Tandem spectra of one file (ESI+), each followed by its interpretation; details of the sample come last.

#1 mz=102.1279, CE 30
102.128	999	precursor
74.097	180	C4H12N+ loss of C2H4
56.050	78
58.065	67	C3H8N+ loss of C3H8
74.024	18
74.060	16
72.081	16	C4H10N+ loss of C2H6
84.044	15
60.045	13
-> C6H16N+; most likely C6H15N as [M+H]+. No structure assigned. Estimated probability 0.94. tR 15.0 min.
Ranked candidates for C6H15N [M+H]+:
  Triethylamine, CCN(CC)CC: 53%
  hexylamine, CCCCCCN: 4%
  other: 43%

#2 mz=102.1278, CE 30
102.128	999	precursor
74.096	201	C4H12N+ loss of C2H4
56.050	77
58.065	64	C3H8N+ loss of C3H8
74.060	31
60.045	17
62.968	13
-> C6H16N+; most likely C6H15N as [M+H]+. No structure assigned. Estimated probability 0.96. tR 14.9 min.
Ranked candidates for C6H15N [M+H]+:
  Triethylamine, CCN(CC)CC: 54%
  other: 46%

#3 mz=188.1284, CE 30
170.118	999	C9H16NO2+ loss of H2O
125.096	273	C8H13O+ loss of CH5NO2
142.123	212	C8H16NO+ loss of CH2O2
107.086	207	C8H11+ loss of CH7NO3
97.101	187	C7H13+ loss of C2H5NO3
135.081	178	C9H11O+ loss of 2 H2O + NH3
153.091	167	C9H13O2+ loss of H2O + NH3
124.112	107	C8H14N+ loss of CH2O2 + H2O
83.086	87	C6H11+ loss of C3H7NO3
152.107	66	C9H14NO+ loss of 2 H2O
79.054	43	C6H7+ loss of C3H11NO3
67.055	33	C5H7+ loss of C4H11NO3
-> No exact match. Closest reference: Azelaic acid, O=C(O)CCCCCCCC(=O)O ([M+H]+ 189.1121), shifted by -0.9840 (+HN -O). 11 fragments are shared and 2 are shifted. That gives C9H17NO3 ([M+H]+). Probably O replaced by NH (such as acid to amide); the site is not known. The link is tentative. tR 15.0 min.

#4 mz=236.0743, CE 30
219.047	999	C12H11O2S+ loss of NH3
141.001	293	C6H5O2S+ loss of C6H9N
181.076	82
87.945	71
67.995	71
-> The ion is C12H14NO2S+. Estimated probability 0.92. tR 15.0 min.

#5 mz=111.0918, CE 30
111.092	999	precursor
70.065	239	C4H8N+ loss of C2H3N
55.054	39	C4H7+ loss of C2H4N2
83.060	39	C4H7N2+ loss of C2H4
51.919	36
-> The ion is C6H11N2+. Estimated probability 0.99. tR 15.0 min.

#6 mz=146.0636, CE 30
146.063	999	precursor
61.011	862	C2H5S+ loss of C4H7NO
55.055	853	C4H7+ loss of C2H5NOS
82.065	784	C5H8N+ loss of CH4OS
87.026	523	C4H7S+ loss of C2H5NO
98.060	486	C5H8NO+ loss of CH4S
101.042	475	C5H9S+ loss of CH3NO
65.006	193	CH5OS+ loss of C5H7N
81.034	161	C5H5O+ loss of CH7NS
75.026	102	C3H7S+ loss of C3H5NO
111.985	93
89.949	80
-> The ion is C6H12NOS+. Likely class: Sulfoxides. Estimated probability 1.00. tR 15.0 min.

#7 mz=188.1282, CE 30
170.118	999	C9H16NO2+ loss of H2O
125.096	268	C8H13O+ loss of CH5NO2
107.086	214	C8H11+ loss of CH7NO3
142.123	211	C8H16NO+ loss of CH2O2
135.081	210	C9H11O+ loss of 2 H2O + NH3
97.101	198	C7H13+ loss of C2H5NO3
153.091	158	C9H13O2+ loss of H2O + NH3
124.112	118	C8H14N+ loss of CH2O2 + H2O
83.086	79	C6H11+ loss of C3H7NO3
152.107	68	C9H14NO+ loss of 2 H2O
79.054	39
67.054	35
171.101	33
55.055	32
-> C9H18NO3+; most likely C9H17NO3 as [M+H]+. No structure assigned. Likely class: Fatty Acyls. Estimated probability 0.98. tR 14.9 min.
Ranked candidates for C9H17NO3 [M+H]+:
  9-amino-9-oxononanoic acid, NC(=O)CCCCCCCC(=O)O: 33%
  8-amino-7-oxononanoic acid, CC(N)C(=O)CCCCCC(=O)O: 7%
  8-amino-2-methyl-8-oxooctanoic acid, CC(CCCCCC(N)=O)C(=O)O: 5%
  other: 55%

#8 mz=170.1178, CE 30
125.096	999	C8H13O+ loss of CH3NO
97.101	958	C7H13+ loss of C2H3NO2
107.086	853	C8H11+ loss of CH5NO2
170.118	817	precursor
83.086	616	C6H11+ loss of C3H5NO2
135.080	424	C9H11O+ loss of H2O + NH3
142.123	416	C8H16NO+ loss of CO
124.112	414	C8H14N+ loss of CH2O2
55.055	299	C4H7+ loss of C5H9NO2
79.054	255	C6H7+ loss of C3H9NO2
153.091	226	C9H13O2+ loss of NH3
67.054	221	C5H7+ loss of C4H9NO2
93.070	174	C7H9+ loss of C2H7NO2
86.060	119	C4H8NO+ loss of C5H8O
100.112	114	C6H14N+ loss of C3H2O2
109.101	114	C8H13+ loss of CH3NO2
81.070	101	C6H9+ loss of C3H7NO2
57.070	100	C4H9+ loss of C5H7NO2
-> The ion is C9H16NO2+. Estimated probability 1.00. tR 15.0 min.

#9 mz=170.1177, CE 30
125.096	999	C8H13O+ loss of CH3NO
97.101	994	C7H13+ loss of C2H3NO2
170.118	898	precursor
107.086	888	C8H11+ loss of CH5NO2
83.086	694	C6H11+ loss of C3H5NO2
135.080	482	C9H11O+ loss of H2O + NH3
142.123	457	C8H16NO+ loss of CO
124.112	429	C8H14N+ loss of CH2O2
55.055	309	C4H7+ loss of C5H9NO2
79.054	264	C6H7+ loss of C3H9NO2
67.054	263	C5H7+ loss of C4H9NO2
153.091	230	C9H13O2+ loss of NH3
93.070	202	C7H9+ loss of C2H7NO2
109.101	143	C8H13+ loss of CH3NO2
86.060	115	C4H8NO+ loss of C5H8O
57.070	112	C4H9+ loss of C5H7NO2
81.070	110	C6H9+ loss of C3H7NO2
100.112	104	C6H14N+ loss of C3H2O2
-> The ion is C9H16NO2+. Estimated probability 1.00. tR 14.9 min.

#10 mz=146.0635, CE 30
146.063	999	precursor
61.011	893	C2H5S+ loss of C4H7NO
55.055	812	C4H7+ loss of C2H5NOS
101.042	783	C5H9S+ loss of CH3NO
82.065	622	C5H8N+ loss of CH4OS
87.026	589	C4H7S+ loss of C2H5NO
98.060	452	C5H8NO+ loss of CH4S
65.006	332	CH5OS+ loss of C5H7N
81.033	172	C5H5O+ loss of CH7NS
129.036	158	C6H9OS+ loss of NH3
70.065	78	C4H8N+ loss of C2H4OS
-> The ion is C6H12NOS+. Estimated probability 1.00. tR 14.9 min.

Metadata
Organism or sample type: Arabidopsis thaliana
MS platform: Thermo Q Exactive HF hybrid Orbitrap
Material: plant tissue
Method: HILIC amide, positive mode
Title: Arabidopsis Nit1 knockout metabolomics
